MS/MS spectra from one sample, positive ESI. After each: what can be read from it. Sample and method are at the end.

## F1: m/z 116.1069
- 55.054 (128) C4H7+ (C2H7NO lost)
- 62.927 (63)
- 70.065 (578) C4H8N+ (C2H6O lost)
- 71.086 (93) C5H11+ (CH3NO lost)
- 72.081 (713) C4H10N+ (C2H4O lost)
- 74.096 (526) C4H12N+ (C2H2O lost)
- 74.928 (271)
- 74.938 (84)
- 81.070 (140) C6H9+ (H2O + NH3 lost)
- 88.021 (99)
- 88.076 (191) C4H10NO+ (C2H4 lost)
- 98.096 (1000) C6H12N+ (H2O lost)
- 116.107 (899) C6H14NO+ (precursor)
Composition C6H14NO+; not identified further. RT = 348 s CE 40.

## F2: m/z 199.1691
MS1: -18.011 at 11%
- 55.054 (166) C4H7+ (C8H16O2 lost)
- 58.965 (69)
- 67.054 (102) C5H7+ (C7H16O2 lost)
- 69.070 (1000) C5H9+ (C7H14O2 lost)
- 71.049 (104) C4H7O+ (C8H16O lost)
- 74.096 (135)
- 83.086 (147) C6H11+ (C6H12O2 lost)
- 97.101 (71) C7H13+ (C5H10O2 lost)
- 111.044 (158)
- 111.117 (599) C8H15+ (C4H8O2 lost)
- 116.962 (235)
- 120.846 (80)
- 134.972 (165)
- 158.154 (287)
- 199.168 (152) C12H23O2+ (precursor)
Composition C12H23O2+; not identified further. RT = 348 s CE 40.

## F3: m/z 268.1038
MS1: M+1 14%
- 112.075 (22)
- 136.062 (1000) C5H6N5+ (C5H8O4 lost)
- 231.200 (27)
- 268.104 (158) C10H14N5O4+ (precursor)
Composition C10H14N5O4+; not identified further. RT = 348 s CE 40.
Ranked candidates for C10H13N5O4 [M+H]+: 2-(6-aminopurin-9-yl)-5-methoxyoxolane-3,4-diol, COC1OC(n2cnc3c(N)ncnc32)C(O)C1O, p=0.14 | 2-(hydroxymethyl)-5-(2-imino-1H-purin-9-yl)oxolane-3,4-diol, N=c1nc2c(c[nH]1)ncn2C1OC(CO)C(O)C1O, p=0.09 | Adenosine, Nc1ncnc2c1ncn2C1OC(CO)C(O)C1O, p=0.08 | Nc1nncc2c1ncn2C1OC(CO)C(O)C1O, p=0.04 | 2-(hydroxymethyl)-5-(6-imino-7H-purin-1-yl)oxolane-3,4-diol, N=c1c2[nH]cnc2ncn1C1OC(CO)C(O)C1O, p=0.03 | not listed, p=0.62

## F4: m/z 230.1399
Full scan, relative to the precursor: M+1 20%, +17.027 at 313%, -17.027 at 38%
- 58.065 (49) C3H8N+ (C9H8N4 lost)
- 61.944 (17)
- 107.060 (48) C6H7N2+ (C6H9N3 lost)
- 148.087 (271) C8H10N3+ (C4H6N2 lost)
- 164.070 (17)
- 230.139 (1000) C12H16N5+ (precursor)
Composition C12H16N5+; not identified further. RT = 348 s CE 40.

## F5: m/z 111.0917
- 52.083 (30)
- 55.055 (89) C4H7+ (C2H4N2 lost)
- 69.070 (193) C5H9+ (CH2N2 lost)
- 70.061 (25)
- 70.065 (158) C4H8N+ (C2H3N lost)
- 83.060 (130) C4H7N2+ (C2H4 lost)
- 93.070 (58)
- 111.092 (1000) C6H11N2+ (precursor)
Composition C6H11N2+; not identified further. RT = 348 s CE 40.

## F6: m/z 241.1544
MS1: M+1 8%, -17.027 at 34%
- 58.065 (73) C3H8N+ (C9H13NO3 lost)
- 70.065 (11) C4H8N+ (C8H13NO3 lost)
- 81.070 (6) C6H9+ (C6H12N2O3 lost)
- 84.081 (55) C5H10N+ (C7H11NO3 lost)
- 98.096 (8) C6H12N+ (C6H9NO3 lost)
- 125.107 (48) C7H13N2+ (C5H8O3 lost)
- 126.091 (13) C7H12NO+ (C5H9NO2 lost)
- 128.107 (27) C7H14NO+ (C5H7NO2 lost)
- 144.102 (8) C7H14NO2+ (C5H7NO lost)
- 168.102 (8) C9H14NO2+ (C3H7NO lost)
- 171.113 (62) C8H15N2O2+ (C4H6O lost)
- 196.097 (37) C10H14NO3+ (C2H7N lost)
- 213.159 (5) C11H21N2O2+ (CO lost)
- 241.154 (1000) C12H21N2O3+ (precursor)
Best ion formula, uncertain: C12H21N2O3+. RT = 348 s CE 40.

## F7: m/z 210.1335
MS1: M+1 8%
- 57.034 (54) C3H5O+ (C5H15NO4 lost)
- 70.065 (166) C4H8N+ (C4H12O5 lost)
- 88.076 (379) C4H10NO+ (C4H10O4 lost)
- 106.086 (1000) C4H12NO2+ (C4H8O3 lost)
- 118.086 (211) C5H12NO2+ (C3H8O3 lost)
- 123.011 (21)
- 139.123 (40)
- 149.023 (21)
- 182.117 (51)
- 192.123 (40) C8H18NO4+ (H2O lost)
- 210.133 (918) C8H20NO5+ (precursor)
Composition C8H20NO5+; not identified further. Likely class: Organonitrogen compounds. RT = 348 s CE 40.

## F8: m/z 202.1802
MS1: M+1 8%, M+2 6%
- 62.060 (224) C2H8NO+ (C9H16O lost)
- 81.069 (37) C6H9+ (C5H15NO2 lost)
- 84.081 (37) C5H10N+ tetrahydropyridinium (piperidine type)
- 85.065 (85) C5H9O+ (C6H15NO lost)
- 101.931 (18)
- 102.091 (634) C5H12NO+ (C6H12O lost)
- 123.117 (38) C9H15+ (C2H9NO2 lost)
- 126.909 (19)
- 130.049 (21)
- 132.863 (21)
- 167.107 (18)
- 184.097 (51)
- 202.180 (1000) C11H24NO2+ (precursor)
4-Hydroxy-1-(2-hydroxyethyl)-2,2,6,6-tetramethylpiperidine, C11H23NO2, [M+H]+, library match (level 2). SMILES CC1(C)CC(O)CC(C)(C)N1CCO. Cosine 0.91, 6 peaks. RT = 349 s CE 40.

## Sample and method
Instrument: Thermo Q Exactive HF-X Orbitrap
Study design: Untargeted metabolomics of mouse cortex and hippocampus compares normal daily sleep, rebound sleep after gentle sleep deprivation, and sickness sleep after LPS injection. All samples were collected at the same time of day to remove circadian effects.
Run type: pooled QC
Method: data-dependent MS/MS, positive mode
Sample: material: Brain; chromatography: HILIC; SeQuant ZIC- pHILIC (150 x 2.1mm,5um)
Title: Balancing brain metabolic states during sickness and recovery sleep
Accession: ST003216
